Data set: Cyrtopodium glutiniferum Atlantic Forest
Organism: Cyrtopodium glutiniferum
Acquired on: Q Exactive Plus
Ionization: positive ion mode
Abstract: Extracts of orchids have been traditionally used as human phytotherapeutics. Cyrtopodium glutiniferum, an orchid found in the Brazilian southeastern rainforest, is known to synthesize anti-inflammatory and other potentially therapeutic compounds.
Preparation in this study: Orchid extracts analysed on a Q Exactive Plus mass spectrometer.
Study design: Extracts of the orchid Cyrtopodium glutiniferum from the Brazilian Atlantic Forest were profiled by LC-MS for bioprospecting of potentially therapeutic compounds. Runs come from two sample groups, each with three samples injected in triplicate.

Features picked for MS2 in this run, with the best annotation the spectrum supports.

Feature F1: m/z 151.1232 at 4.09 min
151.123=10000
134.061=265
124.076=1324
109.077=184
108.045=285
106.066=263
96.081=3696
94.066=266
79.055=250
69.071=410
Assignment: Composition C9H15N2+; not identified further. Confidence 0.98.
Annotated peaks: 151.123: C9H15N2+ (precursor) | 109.077: C6H9N2+ loss of C3H6 | 106.066: C7H8N+ loss of C2H7N | 96.081: C6H10N+ loss of C3H5N | 94.066: C6H8N+ loss of C3H7N | 79.055: C6H7+ loss of C3H8N2 | 69.071: C5H9+ loss of C4H6N2

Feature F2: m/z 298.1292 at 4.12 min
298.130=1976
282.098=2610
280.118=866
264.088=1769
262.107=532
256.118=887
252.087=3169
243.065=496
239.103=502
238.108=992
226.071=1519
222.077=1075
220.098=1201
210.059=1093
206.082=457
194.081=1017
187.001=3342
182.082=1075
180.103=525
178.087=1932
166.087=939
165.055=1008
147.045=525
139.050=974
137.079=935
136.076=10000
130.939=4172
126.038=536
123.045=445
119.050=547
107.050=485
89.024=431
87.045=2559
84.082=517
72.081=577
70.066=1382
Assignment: Composition C14H20NO6+; not identified further. Confidence 0.98.
Chance of each structure for C14H19NO6 [M+H]+: COc1ccc(C=NC2C(O)OC(CO)C(O)C2O)cc1 (0.11) | none of these (0.89)
Annotated peaks: 298.130: C14H20NO6+ (precursor) | 282.098: C13H16NO6+ loss of CH4 | 264.088: C13H14NO5+ loss of CH6O | 256.118: C12H18NO5+ loss of C2H2O | 252.087: C12H14NO5+ loss of C2H6O | 238.108: C12H16NO4+ loss of C2H4O2 | 222.077: C11H12NO4+ loss of C3H8O2 | 220.098: C12H14NO3+ loss of C2H6O3 | 206.082: C11H12NO3+ loss of C3H8O3 | 194.081: C10H12NO3+ | 182.082: C9H12NO3+ | 180.103: C10H14NO2+ | 178.087: C10H12NO2+ | 166.087: C9H12NO2+ | 165.055: C9H9O3+ | 147.045: C9H7O2+ | 136.076: C8H10NO+ | 123.045: C7H7O2+ | 119.050: C8H7O+ | 107.050: C7H7O+ | 89.024: C3H5O3+ | 87.045: C4H7O2+ | 84.082: C5H10N+ | 72.081: C4H10N+ | 70.066: C4H8N+

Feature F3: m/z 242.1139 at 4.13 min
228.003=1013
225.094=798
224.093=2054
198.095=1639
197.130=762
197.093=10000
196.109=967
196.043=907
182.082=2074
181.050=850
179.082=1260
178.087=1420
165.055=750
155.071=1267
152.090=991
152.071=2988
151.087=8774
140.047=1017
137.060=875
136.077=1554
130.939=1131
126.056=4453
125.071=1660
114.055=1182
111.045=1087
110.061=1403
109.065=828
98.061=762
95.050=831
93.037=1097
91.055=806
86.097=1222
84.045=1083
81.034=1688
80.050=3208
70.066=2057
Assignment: Best ion formula, uncertain: C10H16N3O4+. Confidence 0.65.
Annotated peaks: 197.093: C9H13N2O3+ loss of CH3NO | 196.109: C9H14N3O2+ loss of CH2O2 | 182.082: C9H12NO3+ loss of CH4N2O | 181.050: C9H9O4+ loss of CH7N3 | 179.082: C9H11N2O2+ loss of CH5NO2 | 165.055: C9H9O3+ loss of CH7N3O | 155.071: C8H11O3+ loss of C2H5N3O | 152.071: C8H10NO2+ loss of C2H6N2O2 | 151.087: C8H11N2O+ loss of C2H5NO3 | 140.047: C7H8O3+• | 137.060: C8H9O2+ | 136.077: C8H10NO+ | 126.056: C6H8NO2+ | 125.071: C6H9N2O+ | 114.055: C5H8NO2+ | 111.045: C6H7O2+ | 110.061: C6H8NO+ | 109.065: C7H9O+ | 98.061: C5H8NO+ | 95.050: C6H7O+ | 91.055: C7H7+ | 86.097: C5H12N+ | 84.045: C4H6NO+ | 81.034: C5H5O+ | 80.050: C5H6N+ | 70.066: C4H8N+

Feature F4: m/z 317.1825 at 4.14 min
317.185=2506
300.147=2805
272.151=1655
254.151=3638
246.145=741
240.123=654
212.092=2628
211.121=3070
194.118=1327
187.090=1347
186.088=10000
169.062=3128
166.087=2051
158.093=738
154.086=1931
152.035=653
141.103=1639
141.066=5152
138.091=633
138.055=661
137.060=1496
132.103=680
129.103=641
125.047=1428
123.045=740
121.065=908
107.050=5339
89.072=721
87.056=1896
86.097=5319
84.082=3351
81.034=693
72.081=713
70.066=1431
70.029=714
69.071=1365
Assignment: C13H25N4O5+; most likely C13H24N4O5 as [M+H]+. No structure assigned. Confidence 0.96.
Chance of each structure for C13H24N4O5 [M+H]+: Ala-Asn-Ile, CCC(C)C(NC(=O)C(CC(N)=O)NC(=O)C(C)N)C(=O)O (0.12) | none of these (0.88)
Annotated peaks: 317.185: C13H25N4O5+ (precursor) | 254.151: C12H20N3O3+ loss of CH5NO2 | 212.092: C10H14NO4+ | 211.121: C11H17NO3+• | 194.118: C9H14N4O+• | 186.088: C7H12N3O3+ | 169.062: C7H9N2O3+ | 166.087: C9H12NO2+ | 158.093: C6H12N3O2+ | 154.086: C8H12NO2+ | 152.035: C7H6NO3+ | 141.103: C7H13N2O+ | 141.066: C6H9N2O2+ | 138.091: C8H12NO+ | 138.055: C7H8NO2+ | 137.060: C8H9O2+ | 132.103: C6H14NO2+ | 129.103: C6H13N2O+ | 125.047: C4H5N4O+ | 123.045: C7H7O2+ | 121.065: C8H9O+ | 107.050: C7H7O+ | 89.072: C3H9N2O+ | 87.056: C3H7N2O+ | 86.097: C5H12N+ | 84.082: C5H10N+ | 81.034: C5H5O+ | 72.081: C4H10N+ | 70.066: C4H8N+ | 70.029: C3H4NO+ | 69.071: C5H9+

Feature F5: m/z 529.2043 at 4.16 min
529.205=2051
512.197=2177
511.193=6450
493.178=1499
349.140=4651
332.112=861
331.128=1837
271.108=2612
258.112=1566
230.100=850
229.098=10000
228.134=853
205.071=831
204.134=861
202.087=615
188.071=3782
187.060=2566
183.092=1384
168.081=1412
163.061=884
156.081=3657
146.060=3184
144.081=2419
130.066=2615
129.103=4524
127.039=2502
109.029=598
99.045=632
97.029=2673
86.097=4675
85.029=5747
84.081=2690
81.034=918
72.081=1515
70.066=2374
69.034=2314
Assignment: C23H33N2O12+; most likely C23H32N2O12 as [M+H]+. No structure assigned. Confidence 0.97.
Annotated peaks: 529.205: C23H33N2O12+ (precursor) | 349.140: C17H21N2O6+ | 331.128: C14H21NO8+• | 258.112: C12H18O6+• | 229.098: C13H13N2O2+ | 205.071: C8H13O6+ | 202.087: C12H12NO2+ | 188.071: C11H10NO2+ | 187.060: C8H11O5+ | 183.092: C12H11N2+ | 168.081: C12H10N+ | 163.061: C6H11O5+ | 156.081: C11H10N+ | 146.060: C9H8NO+ | 144.081: C10H10N+ | 130.066: C9H8N+ | 129.103: C6H13N2O+ | 127.039: C6H7O3+ | 109.029: C6H5O2+ | 99.045: C5H7O2+ | 97.029: C5H5O2+ | 86.097: C5H12N+ | 85.029: C4H5O2+ | 84.081: C5H10N+ | 81.034: C5H5O+ | 72.081: C4H10N+ | 70.066: C4H8N+ | 69.034: C4H5O+
